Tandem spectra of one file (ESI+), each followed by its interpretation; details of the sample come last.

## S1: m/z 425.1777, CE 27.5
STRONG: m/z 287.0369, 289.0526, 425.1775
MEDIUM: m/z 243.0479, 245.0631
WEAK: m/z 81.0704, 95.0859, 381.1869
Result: Fragments: 289.0526 C9H14NaO9+, 287.0369 C9H12NaO9+, 245.0631 C8H14NaO7+, 243.0479 C8H12NaO7+, 81.0704 C6H9+. C19H30NaO9+; most likely C19H30O9 as [M+Na]+. No structure assigned.
Ranked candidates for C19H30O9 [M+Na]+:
  C=CC(C)(CCC=C(C)C)OC1OC(COC(=O)CC(=O)O)C(O)C(O)C1O, p=49%
  CC(C)=CCCC(C)=CCOC1OC(COC(=O)CC(=O)O)C(O)C(O)C1O, p=18%
  not listed, p=33%

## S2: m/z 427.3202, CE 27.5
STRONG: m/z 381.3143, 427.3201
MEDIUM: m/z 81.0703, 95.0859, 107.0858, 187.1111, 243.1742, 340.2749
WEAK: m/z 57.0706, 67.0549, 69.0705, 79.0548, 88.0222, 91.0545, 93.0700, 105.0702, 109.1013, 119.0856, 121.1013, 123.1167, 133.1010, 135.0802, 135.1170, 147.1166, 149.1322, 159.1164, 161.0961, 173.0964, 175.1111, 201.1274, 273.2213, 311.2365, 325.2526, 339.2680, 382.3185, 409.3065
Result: C28H43O3+; most likely C28H42O3 as [M+H]+. No structure assigned.
Ranked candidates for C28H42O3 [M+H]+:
  CC1(C)CCCC2(C)C1CCC1(C)C3CCC4(C)CCC(C(=O)O)CC4C3=CC(=O)C12, p=31%
  not listed, p=69%

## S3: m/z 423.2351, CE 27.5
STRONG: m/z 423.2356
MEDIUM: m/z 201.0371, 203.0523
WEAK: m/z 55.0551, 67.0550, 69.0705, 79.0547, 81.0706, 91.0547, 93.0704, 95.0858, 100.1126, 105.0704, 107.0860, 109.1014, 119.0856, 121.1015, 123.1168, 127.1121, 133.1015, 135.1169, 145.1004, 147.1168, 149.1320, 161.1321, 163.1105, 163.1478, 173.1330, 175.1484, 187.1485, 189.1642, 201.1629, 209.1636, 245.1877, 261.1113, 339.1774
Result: C21H36NaO7+; most likely C21H36O7 as [M+Na]+. No structure assigned.

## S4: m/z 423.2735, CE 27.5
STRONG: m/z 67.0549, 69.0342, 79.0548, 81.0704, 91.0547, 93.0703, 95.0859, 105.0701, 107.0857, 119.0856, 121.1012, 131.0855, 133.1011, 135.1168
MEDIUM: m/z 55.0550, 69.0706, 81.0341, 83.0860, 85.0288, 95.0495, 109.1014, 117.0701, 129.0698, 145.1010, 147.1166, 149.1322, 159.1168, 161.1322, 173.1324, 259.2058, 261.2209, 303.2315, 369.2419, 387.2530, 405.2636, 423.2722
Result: Main product ions: 93.0703 C7H9+, 81.0704 C6H9+, 79.0548 C6H7+, 67.0549 C5H7+. Ion formula C24H39O6+; adduct and structure open.

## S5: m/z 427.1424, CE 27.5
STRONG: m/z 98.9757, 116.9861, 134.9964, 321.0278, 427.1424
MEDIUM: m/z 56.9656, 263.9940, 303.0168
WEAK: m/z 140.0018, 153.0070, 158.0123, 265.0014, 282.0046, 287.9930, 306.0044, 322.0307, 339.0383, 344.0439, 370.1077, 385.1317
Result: Unknown.

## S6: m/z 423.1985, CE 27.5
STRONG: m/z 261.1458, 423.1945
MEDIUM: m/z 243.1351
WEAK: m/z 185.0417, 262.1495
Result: Assigned ions: 261.1458 C14H22NaO3+, 243.1351 C14H20NaO2+, 185.0417 C6H10NaO5+. C20H32NaO8+; most likely C20H32O8 as [M+Na]+. No structure assigned.

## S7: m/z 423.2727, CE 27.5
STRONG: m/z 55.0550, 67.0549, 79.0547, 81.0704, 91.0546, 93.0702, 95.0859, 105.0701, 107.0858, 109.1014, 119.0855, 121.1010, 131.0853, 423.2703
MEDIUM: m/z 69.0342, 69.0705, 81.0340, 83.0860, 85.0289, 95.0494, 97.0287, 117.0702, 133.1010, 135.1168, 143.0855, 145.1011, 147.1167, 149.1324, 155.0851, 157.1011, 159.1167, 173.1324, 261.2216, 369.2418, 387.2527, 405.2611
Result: Ion formula C24H39O6+; adduct and structure open.

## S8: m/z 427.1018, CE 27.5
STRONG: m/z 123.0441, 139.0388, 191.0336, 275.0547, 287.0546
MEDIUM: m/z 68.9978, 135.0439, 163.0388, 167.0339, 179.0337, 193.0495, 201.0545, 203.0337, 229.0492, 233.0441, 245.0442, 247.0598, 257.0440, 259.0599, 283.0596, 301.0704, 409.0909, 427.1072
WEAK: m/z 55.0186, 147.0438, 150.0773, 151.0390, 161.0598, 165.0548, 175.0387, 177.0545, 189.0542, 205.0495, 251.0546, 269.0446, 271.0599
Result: Peaks explained: 287.0546 C15H11O6+, 139.0388 C7H7O3+, 123.0441 C7H7O2+. C22H19O9+; most likely C22H18O9 as [M+H]+. No structure assigned.

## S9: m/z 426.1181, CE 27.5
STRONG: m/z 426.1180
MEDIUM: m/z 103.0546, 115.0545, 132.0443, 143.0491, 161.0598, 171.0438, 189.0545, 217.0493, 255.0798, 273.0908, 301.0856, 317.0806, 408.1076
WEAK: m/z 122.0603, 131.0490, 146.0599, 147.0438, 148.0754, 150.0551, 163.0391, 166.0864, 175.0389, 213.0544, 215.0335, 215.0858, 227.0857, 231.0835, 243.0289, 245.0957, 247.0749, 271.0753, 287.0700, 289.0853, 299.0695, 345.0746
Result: Ion formula probably C22H20NO8+.

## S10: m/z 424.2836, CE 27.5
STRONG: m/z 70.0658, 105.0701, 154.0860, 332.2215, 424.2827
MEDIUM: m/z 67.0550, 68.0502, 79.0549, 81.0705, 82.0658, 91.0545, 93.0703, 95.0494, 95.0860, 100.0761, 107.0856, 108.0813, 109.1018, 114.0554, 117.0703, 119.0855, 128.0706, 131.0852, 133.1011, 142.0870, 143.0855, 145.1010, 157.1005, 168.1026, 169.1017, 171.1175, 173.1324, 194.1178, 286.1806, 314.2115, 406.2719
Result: Ion formula C27H38NO3+; adduct and structure open.

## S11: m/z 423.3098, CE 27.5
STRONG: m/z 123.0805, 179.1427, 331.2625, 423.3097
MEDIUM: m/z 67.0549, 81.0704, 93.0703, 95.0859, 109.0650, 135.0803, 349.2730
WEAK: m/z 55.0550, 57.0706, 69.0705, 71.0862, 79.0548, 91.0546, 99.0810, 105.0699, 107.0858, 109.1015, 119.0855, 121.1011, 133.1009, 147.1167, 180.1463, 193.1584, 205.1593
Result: C25H43O5+; most likely C25H42O5 as [M+H]+. No structure assigned.
Ranked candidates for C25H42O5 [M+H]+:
  CCCCCc1oc(C=CCCCCCCCCC(=O)OCC(O)CO)c(C)c1C (in silico), p=16%
  not listed, p=84%

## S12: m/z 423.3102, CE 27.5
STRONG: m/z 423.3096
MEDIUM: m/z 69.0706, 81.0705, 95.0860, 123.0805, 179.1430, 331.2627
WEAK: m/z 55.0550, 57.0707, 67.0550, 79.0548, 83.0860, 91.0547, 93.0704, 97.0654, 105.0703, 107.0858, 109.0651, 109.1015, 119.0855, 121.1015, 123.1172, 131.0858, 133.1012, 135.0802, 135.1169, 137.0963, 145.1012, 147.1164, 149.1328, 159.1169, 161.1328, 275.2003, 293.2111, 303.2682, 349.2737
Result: C25H43O5+; most likely C25H42O5 as [M+H]+. No structure assigned.
Ranked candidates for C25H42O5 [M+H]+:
  CCCCCc1oc(C=CCCCCCCCCC(=O)OCC(O)CO)c(C)c1C (in silico), p=16%
  not listed, p=84%

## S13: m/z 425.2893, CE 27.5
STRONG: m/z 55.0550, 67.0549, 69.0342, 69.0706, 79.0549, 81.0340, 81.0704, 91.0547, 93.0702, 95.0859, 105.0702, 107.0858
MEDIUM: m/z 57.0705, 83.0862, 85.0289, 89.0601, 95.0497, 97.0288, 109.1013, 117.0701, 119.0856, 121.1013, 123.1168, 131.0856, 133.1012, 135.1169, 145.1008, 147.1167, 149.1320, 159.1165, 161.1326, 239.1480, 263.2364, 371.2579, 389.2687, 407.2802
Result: Ion formula C24H41O6+; adduct and structure open.

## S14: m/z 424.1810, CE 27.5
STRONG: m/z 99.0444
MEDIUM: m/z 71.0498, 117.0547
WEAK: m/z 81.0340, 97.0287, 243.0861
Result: Ion formula probably C17H30NO11+.

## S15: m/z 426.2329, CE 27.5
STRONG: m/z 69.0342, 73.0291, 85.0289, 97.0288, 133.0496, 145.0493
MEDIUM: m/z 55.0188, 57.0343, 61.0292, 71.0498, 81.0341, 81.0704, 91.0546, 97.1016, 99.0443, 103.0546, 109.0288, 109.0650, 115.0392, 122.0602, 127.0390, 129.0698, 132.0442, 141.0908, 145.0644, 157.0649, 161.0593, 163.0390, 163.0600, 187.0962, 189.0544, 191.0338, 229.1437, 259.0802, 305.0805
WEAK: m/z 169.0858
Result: Assigned ions: 97.0288 C5H5O2+, 85.0289 C4H5O2+, 73.0291 C3H5O2+. C18H36NO10+; most likely C18H32O10 as [M+NH4]+. No structure assigned. Class: Fatty Acyls.
Ranked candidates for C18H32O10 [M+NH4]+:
  CCCC=CCCOC1OC(COC2OCC(O)C(O)C2O)C(O)C(O)C1O (in silico), p=10%
  C=CC(CCCC)OC1OC(COC2OCC(O)C(O)C2O)C(O)C(O)C1O (in silico), p=3%
  not listed, p=87%

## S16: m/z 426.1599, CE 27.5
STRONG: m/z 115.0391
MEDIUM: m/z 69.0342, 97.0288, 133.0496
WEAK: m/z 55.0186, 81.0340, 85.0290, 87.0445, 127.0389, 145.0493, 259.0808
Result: Ion formula C16H28NO12+; adduct and structure open.

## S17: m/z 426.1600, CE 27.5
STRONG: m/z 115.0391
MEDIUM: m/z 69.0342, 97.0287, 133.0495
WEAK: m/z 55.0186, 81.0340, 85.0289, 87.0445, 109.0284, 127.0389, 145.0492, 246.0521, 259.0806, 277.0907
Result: Peaks explained: 259.0806 C11H15O7+, 133.0495 C5H9O4+, 115.0391 C5H7O3+, 97.0287 C5H5O2+, 87.0445 C4H7O2+, 69.0342 C4H5O+. C16H28NO12+; most likely C16H24O12 as [M+NH4]+. No structure assigned.

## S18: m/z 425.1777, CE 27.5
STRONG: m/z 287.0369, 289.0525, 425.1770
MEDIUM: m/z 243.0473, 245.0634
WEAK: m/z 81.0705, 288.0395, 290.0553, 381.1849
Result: C19H30NaO9+; most likely C19H30O9 as [M+Na]+. No structure assigned.
Ranked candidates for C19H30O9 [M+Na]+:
  C=CC(C)(CCC=C(C)C)OC1OC(COC(=O)CC(=O)O)C(O)C(O)C1O, p=49%
  CC(C)=CCCC(C)=CCOC1OC(COC(=O)CC(=O)O)C(O)C(O)C1O, p=18%
  not listed, p=33%

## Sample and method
Species named by the depositors: Clematis chinensis
MS platform: Q Exactive
Title: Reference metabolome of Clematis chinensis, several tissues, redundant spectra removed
